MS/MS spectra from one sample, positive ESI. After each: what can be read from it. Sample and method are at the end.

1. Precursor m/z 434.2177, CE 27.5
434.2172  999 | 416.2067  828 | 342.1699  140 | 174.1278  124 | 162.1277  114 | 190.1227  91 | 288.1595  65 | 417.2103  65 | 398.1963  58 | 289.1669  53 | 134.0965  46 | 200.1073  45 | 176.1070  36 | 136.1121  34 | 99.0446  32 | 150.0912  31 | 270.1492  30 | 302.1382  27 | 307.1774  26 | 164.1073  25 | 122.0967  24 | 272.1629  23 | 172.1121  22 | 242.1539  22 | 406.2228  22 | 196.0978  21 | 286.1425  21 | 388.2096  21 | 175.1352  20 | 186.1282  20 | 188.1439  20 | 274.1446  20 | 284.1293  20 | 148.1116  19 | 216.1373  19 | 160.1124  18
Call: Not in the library, but it fragments like Protostemotinine (COC1=C(C)C(=O)OC12C(=O)C(C)=C1CCCCN3C(C4CC(C)C(=O)O4)CCC132) offset by +18.0106 = +H2O. That gives C23H32NO7+. The scaffold is a hypothesis. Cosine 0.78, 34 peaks.
Peak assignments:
  99.0446 C5H7O2+
  134.0965 C9H12N+
  136.1121 C9H14N+
  148.1116 C10H14N+
  150.0912 C9H12NO+
  160.1124 C11H14N+
  162.1277 C11H16N+
  164.1073 C10H14NO+
  172.1121 C12H14N+
  174.1278 C12H16N+
  176.1070 C11H14NO+
  186.1282 C13H16N+
  190.1227 C12H16NO+
  200.1073 C13H14NO+
  242.1539 C16H20NO+ (C7H12O6 lost)
  270.1492 C17H20NO2+ (C6H12O5 lost)
  284.1293 C17H18NO3+ (C6H14O4 lost)
  288.1595 C17H22NO3+ (C6H10O4 lost)
  302.1382 C17H20NO4+ (C6H12O3 lost)
  342.1699 C20H24NO4+ (C3H8O3 lost)
  398.1963 C23H28NO5+ (2 H2O lost)
  406.2228 C22H32NO6+ (CO lost)
  416.2067 C23H30NO6+ (H2O lost)
  434.2172 C23H32NO7+ precursor

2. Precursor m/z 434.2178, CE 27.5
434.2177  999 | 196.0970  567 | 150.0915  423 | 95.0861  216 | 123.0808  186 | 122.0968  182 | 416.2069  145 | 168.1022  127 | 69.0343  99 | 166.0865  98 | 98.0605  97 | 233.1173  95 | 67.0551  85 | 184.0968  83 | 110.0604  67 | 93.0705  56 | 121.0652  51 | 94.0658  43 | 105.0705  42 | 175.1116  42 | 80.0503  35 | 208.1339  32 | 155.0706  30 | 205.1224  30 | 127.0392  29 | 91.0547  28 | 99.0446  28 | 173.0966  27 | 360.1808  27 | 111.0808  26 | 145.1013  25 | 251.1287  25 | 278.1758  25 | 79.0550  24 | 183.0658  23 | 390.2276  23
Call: Ion C23H32NO7+, likely [M+H]+ of C23H31NO7; structure open.
Peak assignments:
  67.0551 C5H7+
  69.0343 C4H5O+
  79.0550 C6H7+
  80.0503 C5H6N+
  91.0547 C7H7+
  93.0705 C7H9+
  94.0658 C6H8N+
  95.0861 C7H11+
  98.0605 C5H8NO+
  99.0446 C5H7O2+
  105.0705 C8H9+
  110.0604 C6H8NO+
  111.0808 C7H11O+
  121.0652 C8H9O+
  122.0968 C8H12N+
  123.0808 C8H11O+
  127.0392 C6H7O3+
  145.1013 C11H13+
  150.0915 C9H12NO+
  155.0706 C8H11O3+
  166.0865 C9H12NO2+
  168.1022 C9H14NO2+
  173.0966 C12H13O+
  175.1116 C12H15O+
  183.0658 C9H11O4+
  184.0968 C9H14NO3+
  196.0970 C10H14NO3+
  205.1224 C13H17O2+
  208.1339 C12H18NO2+
  233.1173 C14H17O3+
  251.1287 C14H19O4+ (C9H13NO3 lost)
  278.1758 C16H24NO3+ (C7H8O4 lost)
  360.1808 C20H26NO5+ (C3H6O2 lost)
  390.2276 C22H32NO5+ (CO2 lost)
  416.2069 C23H30NO6+ (H2O lost)
  434.2177 C23H32NO7+ precursor

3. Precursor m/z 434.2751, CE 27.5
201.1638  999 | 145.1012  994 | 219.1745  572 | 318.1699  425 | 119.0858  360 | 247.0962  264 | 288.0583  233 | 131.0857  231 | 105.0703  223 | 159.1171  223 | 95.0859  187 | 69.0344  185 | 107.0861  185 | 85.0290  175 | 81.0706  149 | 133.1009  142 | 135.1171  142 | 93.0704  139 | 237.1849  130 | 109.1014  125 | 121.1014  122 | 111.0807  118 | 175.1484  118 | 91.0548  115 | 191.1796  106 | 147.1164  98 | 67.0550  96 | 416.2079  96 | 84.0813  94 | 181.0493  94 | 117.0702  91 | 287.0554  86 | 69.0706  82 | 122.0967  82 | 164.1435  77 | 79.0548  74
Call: The ion is C21H40NO8+.
Peak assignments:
  67.0550 C5H7+
  69.0344 C4H5O+
  69.0706 C5H9+
  79.0548 C6H7+
  81.0706 C6H9+
  85.0290 C4H5O2+
  91.0548 C7H7+
  93.0704 C7H9+
  95.0859 C7H11+
  105.0703 C8H9+
  107.0861 C8H11+
  109.1014 C8H13+
  111.0807 C7H11O+
  117.0702 C9H9+
  119.0858 C9H11+
  121.1014 C9H13+
  131.0857 C10H11+
  133.1009 C10H13+
  135.1171 C10H15+
  145.1012 C11H13+
  147.1164 C11H15+
  159.1171 C12H15+
  164.1435 C11H18N+
  175.1484 C13H19+
  181.0493 C9H9O4+
  191.1796 C14H23+
  201.1638 C15H21+
  219.1745 C15H23O+
  237.1849 C15H25O2+ (C6H15NO6 lost)
  318.1699 C18H24NO4+ (C3H16O4 lost)

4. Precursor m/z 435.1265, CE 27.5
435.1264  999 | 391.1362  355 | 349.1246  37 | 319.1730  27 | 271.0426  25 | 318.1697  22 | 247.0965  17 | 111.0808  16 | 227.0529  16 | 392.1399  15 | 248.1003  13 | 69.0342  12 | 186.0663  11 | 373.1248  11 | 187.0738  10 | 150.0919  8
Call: Ion C19H24NaO10+, likely [M+Na]+ of C19H24O10; structure open.
Peak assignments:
  111.0808 C7H11O+
  227.0529 C8H12NaO6+
  247.0965 C14H15O4+ (C5H9NaO6 lost)
  271.0426 C9H12NaO8+ (C10H12O2 lost)
  391.1362 C18H24NaO8+ (CO2 lost)
  435.1264 C19H24NaO10+ precursor
Candidates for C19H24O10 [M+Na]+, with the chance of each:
  C=CCc1ccc(OC2OC(COC(=O)CC(=O)O)C(O)C(O)C2O)c(OC)c1: 0.45
  not listed: 0.55

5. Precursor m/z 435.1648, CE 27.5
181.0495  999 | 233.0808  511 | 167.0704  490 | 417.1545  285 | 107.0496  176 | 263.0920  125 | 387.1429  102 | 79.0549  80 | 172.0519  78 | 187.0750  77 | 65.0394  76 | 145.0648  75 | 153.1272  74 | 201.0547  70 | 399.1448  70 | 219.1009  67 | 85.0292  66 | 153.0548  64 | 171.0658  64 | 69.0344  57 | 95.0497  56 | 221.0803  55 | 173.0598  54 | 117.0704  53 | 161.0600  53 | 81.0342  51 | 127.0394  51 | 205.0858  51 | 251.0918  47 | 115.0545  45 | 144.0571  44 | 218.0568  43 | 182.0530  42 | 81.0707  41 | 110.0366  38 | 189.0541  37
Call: Ion C22H27O9+, likely [M+H]+ of C22H26O9; structure open. Class: Furanoid lignans.
Peak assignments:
  65.0394 C5H5+
  69.0344 C4H5O+
  79.0549 C6H7+
  81.0342 C5H5O+
  81.0707 C6H9+
  85.0292 C4H5O2+
  95.0497 C6H7O+
  107.0496 C7H7O+
  115.0545 C9H7+
  117.0704 C9H9+
  127.0394 C6H7O3+
  145.0648 C10H9O+
  153.0548 C8H9O3+
  153.1272 C10H17O+
  161.0600 C10H9O2+
  167.0704 C9H11O3+
  171.0658 C8H11O4+
  173.0598 C11H9O2+
  181.0495 C9H9O4+
  187.0750 C12H11O2+
  201.0547 C12H9O3+
  205.0858 C12H13O3+
  219.1009 C13H15O3+
  221.0803 C12H13O4+
  233.0808 C13H13O4+
  251.0918 C13H15O5+ (C9H12O4 lost)
  263.0920 C14H15O5+ (C8H12O4 lost)
  387.1429 C21H23O7+ (CH4O2 lost)
  399.1448 C22H23O7+ (2 H2O lost)
  417.1545 C22H25O8+ (H2O lost)
Candidates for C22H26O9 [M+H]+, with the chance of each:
  Ciwujiatone, COc1cc(C(=O)C2COC(c3cc(OC)c(O)c(OC)c3)C2CO)cc(OC)c1O: 0.49
  not listed: 0.51

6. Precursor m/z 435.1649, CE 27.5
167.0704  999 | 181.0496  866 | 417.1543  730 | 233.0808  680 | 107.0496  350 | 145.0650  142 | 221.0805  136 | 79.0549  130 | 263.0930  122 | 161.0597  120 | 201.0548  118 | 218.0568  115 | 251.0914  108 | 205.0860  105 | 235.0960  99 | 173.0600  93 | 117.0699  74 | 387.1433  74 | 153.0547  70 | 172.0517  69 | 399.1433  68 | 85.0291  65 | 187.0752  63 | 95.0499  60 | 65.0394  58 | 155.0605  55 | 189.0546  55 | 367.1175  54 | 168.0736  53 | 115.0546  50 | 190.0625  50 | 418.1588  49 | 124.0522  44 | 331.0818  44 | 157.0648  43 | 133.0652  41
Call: Ion C22H27O9+, likely [M+H]+ of C22H26O9; structure open.
Peak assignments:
  65.0394 C5H5+
  79.0549 C6H7+
  85.0291 C4H5O2+
  95.0499 C6H7O+
  107.0496 C7H7O+
  115.0546 C9H7+
  117.0699 C9H9+
  133.0652 C9H9O+
  145.0650 C10H9O+
  153.0547 C8H9O3+
  157.0648 C11H9O+
  161.0597 C10H9O2+
  167.0704 C9H11O3+
  173.0600 C11H9O2+
  181.0496 C9H9O4+
  187.0752 C12H11O2+
  189.0546 C11H9O3+
  201.0548 C12H9O3+
  205.0860 C12H13O3+
  218.0568 C12H10O4+•
  221.0805 C12H13O4+
  233.0808 C13H13O4+
  235.0960 C13H15O4+
  251.0914 C13H15O5+ (C9H12O4 lost)
  331.0818 C17H15O7+ (C5H12O2 lost)
  367.1175 C21H19O6+ (CH8O3 lost)
  387.1433 C21H23O7+ (CH4O2 lost)
  399.1433 C22H23O7+ (2 H2O lost)
  417.1543 C22H25O8+ (H2O lost)
Candidates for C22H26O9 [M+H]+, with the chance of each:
  Ciwujiatone, COc1cc(C(=O)C2COC(c3cc(OC)c(O)c(OC)c3)C2CO)cc(OC)c1O: 0.45
  COc1cc(C2OCC3C2COC3(O)c2cc(OC)c(O)c(OC)c2)cc(OC)c1O (in silico): 0.03
  not listed: 0.52

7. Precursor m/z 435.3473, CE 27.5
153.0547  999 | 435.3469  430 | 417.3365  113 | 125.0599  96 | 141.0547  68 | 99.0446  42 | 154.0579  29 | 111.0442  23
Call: The ion is C27H47O4+.
Peak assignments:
  99.0446 C5H7O2+
  125.0599 C7H9O2+
  141.0547 C7H9O3+
  153.0547 C8H9O3+
  417.3365 C27H45O3+ (H2O lost)
  435.3469 C27H47O4+ precursor

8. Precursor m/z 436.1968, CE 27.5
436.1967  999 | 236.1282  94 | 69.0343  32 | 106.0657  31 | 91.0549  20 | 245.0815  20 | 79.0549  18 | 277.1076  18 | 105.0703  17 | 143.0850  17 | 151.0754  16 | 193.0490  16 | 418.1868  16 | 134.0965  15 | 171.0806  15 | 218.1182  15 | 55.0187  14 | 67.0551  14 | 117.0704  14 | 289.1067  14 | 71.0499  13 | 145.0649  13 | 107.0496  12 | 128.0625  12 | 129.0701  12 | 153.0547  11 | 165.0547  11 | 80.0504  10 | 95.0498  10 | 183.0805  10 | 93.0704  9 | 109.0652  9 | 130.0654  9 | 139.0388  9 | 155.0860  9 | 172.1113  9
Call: Ion C22H30NO8+, likely [M+H]+ of C22H29NO8; structure open.
Peak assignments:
  55.0187 C3H3O+
  67.0551 C5H7+
  69.0343 C4H5O+
  71.0499 C4H7O+
  79.0549 C6H7+
  80.0504 C5H6N+
  91.0549 C7H7+
  93.0704 C7H9+
  95.0498 C6H7O+
  105.0703 C8H9+
  106.0657 C7H8N+
  107.0496 C7H7O+
  109.0652 C7H9O+
  117.0704 C9H9+
  128.0625 C10H8+•
  129.0701 C10H9+
  130.0654 C9H8N+
  134.0965 C9H12N+
  139.0388 C7H7O3+
  143.0850 C11H11+
  145.0649 C10H9O+
  151.0754 C9H11O2+
  153.0547 C8H9O3+
  155.0860 C12H11+
  165.0547 C9H9O3+
  171.0806 C12H11O+
  172.1113 C12H14N+
  183.0805 C13H11O+
  193.0490 C10H9O4+
  218.1182 C13H16NO2+
  236.1282 C13H18NO3+
  245.0815 C14H13O4+ (C8H17NO4 lost)
  277.1076 C15H17O5+ (C7H13NO3 lost)
  289.1067 C16H17O5+ (C6H13NO3 lost)
  418.1868 C22H28NO7+ (H2O lost)
  436.1967 C22H30NO8+ precursor

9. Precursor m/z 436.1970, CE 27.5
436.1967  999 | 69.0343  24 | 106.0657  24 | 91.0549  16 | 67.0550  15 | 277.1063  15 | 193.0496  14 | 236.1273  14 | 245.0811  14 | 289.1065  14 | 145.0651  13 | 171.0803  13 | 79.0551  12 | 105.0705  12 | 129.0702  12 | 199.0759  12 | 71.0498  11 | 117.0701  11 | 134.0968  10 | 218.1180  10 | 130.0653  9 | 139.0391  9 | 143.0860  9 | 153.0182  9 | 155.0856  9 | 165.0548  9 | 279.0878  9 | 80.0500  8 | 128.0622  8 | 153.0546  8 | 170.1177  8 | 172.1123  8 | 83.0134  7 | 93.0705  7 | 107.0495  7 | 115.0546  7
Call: Ion C22H30NO8+, likely [M+H]+ of C22H29NO8; structure open.
Peak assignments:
  67.0550 C5H7+
  69.0343 C4H5O+
  71.0498 C4H7O+
  79.0551 C6H7+
  80.0500 C5H6N+
  83.0134 C4H3O2+
  91.0549 C7H7+
  93.0705 C7H9+
  105.0705 C8H9+
  106.0657 C7H8N+
  107.0495 C7H7O+
  115.0546 C9H7+
  117.0701 C9H9+
  128.0622 C10H8+•
  129.0702 C10H9+
  130.0653 C9H8N+
  134.0968 C9H12N+
  139.0391 C7H7O3+
  143.0860 C11H11+
  145.0651 C10H9O+
  153.0182 C7H5O4+
  153.0546 C8H9O3+
  155.0856 C12H11+
  165.0548 C9H9O3+
  170.1177 C9H16NO2+
  171.0803 C12H11O+
  172.1123 C12H14N+
  193.0496 C10H9O4+
  199.0759 C13H11O2+
  218.1180 C13H16NO2+
  236.1273 C13H18NO3+
  245.0811 C14H13O4+ (C8H17NO4 lost)
  277.1063 C15H17O5+ (C7H13NO3 lost)
  289.1065 C16H17O5+ (C6H13NO3 lost)
  436.1967 C22H30NO8+ precursor

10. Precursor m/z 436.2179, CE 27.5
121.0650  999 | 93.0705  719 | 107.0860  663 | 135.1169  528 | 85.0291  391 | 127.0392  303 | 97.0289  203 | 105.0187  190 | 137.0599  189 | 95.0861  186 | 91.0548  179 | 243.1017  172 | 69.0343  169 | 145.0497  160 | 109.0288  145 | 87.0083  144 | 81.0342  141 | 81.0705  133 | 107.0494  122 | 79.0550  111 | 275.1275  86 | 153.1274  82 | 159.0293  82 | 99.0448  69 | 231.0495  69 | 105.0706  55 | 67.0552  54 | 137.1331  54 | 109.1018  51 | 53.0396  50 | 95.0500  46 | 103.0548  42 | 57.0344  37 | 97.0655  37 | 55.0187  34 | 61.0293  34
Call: Ion C19H34NO10+, likely [M+NH4]+ of C19H30O10; structure open.
Peak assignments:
  53.0396 C4H5+
  67.0552 C5H7+
  69.0343 C4H5O+
  79.0550 C6H7+
  81.0342 C5H5O+
  81.0705 C6H9+
  85.0291 C4H5O2+
  87.0083 C3H3O3+
  91.0548 C7H7+
  93.0705 C7H9+
  95.0500 C6H7O+
  95.0861 C7H11+
  97.0289 C5H5O2+
  99.0448 C5H7O2+
  103.0548 C8H7+
  105.0187 C3H5O4+
  105.0706 C8H9+
  107.0494 C7H7O+
  107.0860 C8H11+
  109.0288 C6H5O2+
  109.1018 C8H13+
  121.0650 C8H9O+
  127.0392 C6H7O3+
  135.1169 C10H15+
  137.0599 C8H9O2+
  137.1331 C10H17+
  145.0497 C6H9O4+
  153.1274 C10H17O+
  159.0293 C6H7O5+
  231.0495 C9H11O7+
  275.1275 C16H19O4+ (C3H15NO6 lost)
Candidates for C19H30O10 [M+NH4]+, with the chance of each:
  CC(C)C1=CC(OC2OC(COC(=O)CC(=O)O)C(O)C(O)C2O)C(C)(O)CC1: 0.10
  CC(C)C1=C(OC2OC(COC(=O)CC(=O)O)C(O)C(O)C2O)CC(C)(O)CC1: 0.04
  not listed: 0.86

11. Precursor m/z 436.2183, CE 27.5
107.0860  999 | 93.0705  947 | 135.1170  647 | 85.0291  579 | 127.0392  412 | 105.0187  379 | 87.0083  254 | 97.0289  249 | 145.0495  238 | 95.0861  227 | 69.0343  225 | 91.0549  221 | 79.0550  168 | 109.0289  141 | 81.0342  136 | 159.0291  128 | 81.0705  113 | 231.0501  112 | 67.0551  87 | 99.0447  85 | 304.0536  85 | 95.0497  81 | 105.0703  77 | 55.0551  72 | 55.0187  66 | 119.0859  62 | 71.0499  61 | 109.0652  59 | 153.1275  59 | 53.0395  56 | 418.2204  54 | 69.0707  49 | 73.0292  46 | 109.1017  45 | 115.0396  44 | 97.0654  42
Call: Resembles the [M+NH4]+ spectrum of 2-[(2E)-4-hydroxy-3,7-dimethylocta-2,6-dienoxy]-6-(hydroxymethyl)oxane-3,4,5-triol (CC(C)=CCC(O)C(C)=CCOC1OC(CO)C(O)C(O)C1O, m/z 350.2173); the precursor differs by +C3H2O3. Ion C19H34NO10+, neutral C19H30O10. The scaffold is a hypothesis. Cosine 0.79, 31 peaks.
Peak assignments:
  53.0395 C4H5+
  55.0187 C3H3O+
  55.0551 C4H7+
  67.0551 C5H7+
  69.0343 C4H5O+
  69.0707 C5H9+
  71.0499 C4H7O+
  73.0292 C3H5O2+
  79.0550 C6H7+
  81.0342 C5H5O+
  81.0705 C6H9+
  85.0291 C4H5O2+
  91.0549 C7H7+
  93.0705 C7H9+
  95.0497 C6H7O+
  95.0861 C7H11+
  97.0289 C5H5O2+
  97.0654 C6H9O+
  99.0447 C5H7O2+
  105.0703 C8H9+
  107.0860 C8H11+
  109.0289 C6H5O2+
  109.0652 C7H9O+
  109.1017 C8H13+
  119.0859 C9H11+
  127.0392 C6H7O3+
  135.1170 C10H15+
  145.0495 C6H9O4+
  159.0291 C6H7O5+

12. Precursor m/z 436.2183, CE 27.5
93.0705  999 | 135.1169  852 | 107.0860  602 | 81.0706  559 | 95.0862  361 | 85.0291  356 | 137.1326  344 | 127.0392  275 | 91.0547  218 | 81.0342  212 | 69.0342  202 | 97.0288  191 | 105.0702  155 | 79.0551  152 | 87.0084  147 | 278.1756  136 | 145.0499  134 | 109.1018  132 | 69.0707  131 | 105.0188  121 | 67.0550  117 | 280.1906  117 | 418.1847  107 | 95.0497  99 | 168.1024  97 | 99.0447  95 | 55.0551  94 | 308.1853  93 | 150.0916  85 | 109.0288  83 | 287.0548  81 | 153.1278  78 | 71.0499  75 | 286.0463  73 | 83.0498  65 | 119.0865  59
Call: Ion C19H34NO10+, likely [M+NH4]+ of C19H30O10; structure open.
Peak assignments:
  55.0551 C4H7+
  67.0550 C5H7+
  69.0342 C4H5O+
  69.0707 C5H9+
  71.0499 C4H7O+
  79.0551 C6H7+
  81.0342 C5H5O+
  81.0706 C6H9+
  83.0498 C5H7O+
  85.0291 C4H5O2+
  87.0084 C3H3O3+
  91.0547 C7H7+
  93.0705 C7H9+
  95.0497 C6H7O+
  95.0862 C7H11+
  97.0288 C5H5O2+
  99.0447 C5H7O2+
  105.0188 C3H5O4+
  105.0702 C8H9+
  107.0860 C8H11+
  109.0288 C6H5O2+
  109.1018 C8H13+
  119.0865 C9H11+
  127.0392 C6H7O3+
  135.1169 C10H15+
  137.1326 C10H17+
  145.0499 C6H9O4+
  150.0916 C9H12NO+
  153.1278 C10H17O+
  168.1024 C9H14NO2+
  278.1756 C16H24NO3+ (C3H10O7 lost)
  280.1906 C16H26NO3+ (C3H8O7 lost)
  308.1853 C17H26NO4+ (C2H8O6 lost)
  418.1847 C19H30O10+•
Candidates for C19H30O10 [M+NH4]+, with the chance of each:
  CC(C)C1=CC(OC2OC(COC(=O)CC(=O)O)C(O)C(O)C2O)C(C)(O)CC1: 0.10
  CC(C)C1=C(OC2OC(COC(=O)CC(=O)O)C(O)C(O)C2O)CC(C)(O)CC1: 0.04
  not listed: 0.86

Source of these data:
Study organism: Stemona japonica
Acquired on: Q Exactive
Data set: Reference metabolome of Stemona japonica, several tissues, redundant spectra removed
